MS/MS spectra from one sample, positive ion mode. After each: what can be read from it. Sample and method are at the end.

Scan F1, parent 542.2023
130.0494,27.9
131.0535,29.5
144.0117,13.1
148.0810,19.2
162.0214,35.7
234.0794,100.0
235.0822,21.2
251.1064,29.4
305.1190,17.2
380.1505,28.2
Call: Ion C20H36N3O12S+, likely [M+H]+ of C20H35N3O12S; structure open. Likely class: Carboxylic acids and derivatives. Estimated probability 0.95. It comes off at 33 s.
Fragment ions: 380.1505 C14H26N3O7S+; 144.0117 C5H6NO2S+; 131.0535 C6H11OS+; 130.0494 C5H8NO3+

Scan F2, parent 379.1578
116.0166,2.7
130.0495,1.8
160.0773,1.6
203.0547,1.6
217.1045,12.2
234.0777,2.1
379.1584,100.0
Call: Ion C14H28NaO10+, likely [M+Na]+ of C14H28O10; structure open. Estimated probability 0.90. It comes off at 34 s.
Ranked candidates for C14H28O10 [M+Na]+: CCC(O)C(O)C(OC1OC(CO)C(O)C(O)C1O)C(CO)OC 0.06; CC(C)C(O)C(O)C(OC1OC(CO)C(O)C(O)C1O)C(O)CO 0.06; other 0.88
Fragment ions: 379.1584 C14H28NaO10+ precursor; 217.1045 C8H18NaO5+; 203.0547 C8H11O6+

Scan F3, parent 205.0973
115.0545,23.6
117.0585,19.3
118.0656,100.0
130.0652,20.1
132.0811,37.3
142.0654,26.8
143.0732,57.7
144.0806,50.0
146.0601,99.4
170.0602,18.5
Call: Level 2: Tryptophan | C11H12N2O2 | [M+H]+ | NC(Cc1c[nH]c2ccccc12)C(=O)O. Belongs to Organoheterocyclic compounds / Indoles and derivatives. It comes off at 51 s.
Fragment ions: 170.0602 C11H8NO+ (H2O + NH3 lost); 146.0601 C9H8NO+ (C2H5NO lost); 144.0806 C10H10N+ (CH3NO2 lost); 143.0732 C10H9N+•; 142.0654 C10H8N+ (CH5NO2 lost); 132.0811 C9H10N+ from *Cc1c[nH]c2ccccc12; 130.0652 C9H8N+ indolylmethyl (quinolinium); 118.0656 C8H8N+ from *c1c[nH]c2ccccc12; 117.0585 C8H7N+•; 115.0545 C9H7+ (C2H6N2O2 lost)

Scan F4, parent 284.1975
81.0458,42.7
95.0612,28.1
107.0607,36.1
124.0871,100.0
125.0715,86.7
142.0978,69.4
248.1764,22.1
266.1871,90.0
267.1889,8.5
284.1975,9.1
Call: The ion is C14H26N3O3+. Estimated probability 1.00. It comes off at 52 s.
Fragment ions: 284.1975 C14H26N3O3+ precursor; 266.1871 C14H24N3O2+ (H2O lost); 248.1764 C14H22N3O+ (2 H2O lost); 142.0978 C6H12N3O+; 125.0715 C6H9N2O+; 124.0871 C6H10N3+; 107.0607 C6H7N2+; 95.0612 C5H7N2+; 81.0458 C4H5N2+

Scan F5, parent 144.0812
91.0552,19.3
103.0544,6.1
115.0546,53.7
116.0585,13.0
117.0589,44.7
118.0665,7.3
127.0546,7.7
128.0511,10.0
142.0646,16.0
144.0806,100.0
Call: The ion is C10H10N+. Likely class: Indoles and derivatives. Estimated probability 1.00. It comes off at 69 s.
Fragment ions: 144.0806 C10H10N+ precursor; 127.0546 C10H7+ (NH3 lost); 118.0665 C8H8N+ (C2H2 lost); 115.0546 C9H7+ (CH3N lost); 103.0544 C8H7+ (C2H3N lost); 91.0552 C7H7+ (C3H3N lost)

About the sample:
Source given for the study: food metagenome
Instrument: maXis
Material: food and beverage
Method: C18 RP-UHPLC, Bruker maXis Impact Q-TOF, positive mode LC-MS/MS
Extract: ethanol
Dataset: Global Foodomics dataset 3500
MassIVE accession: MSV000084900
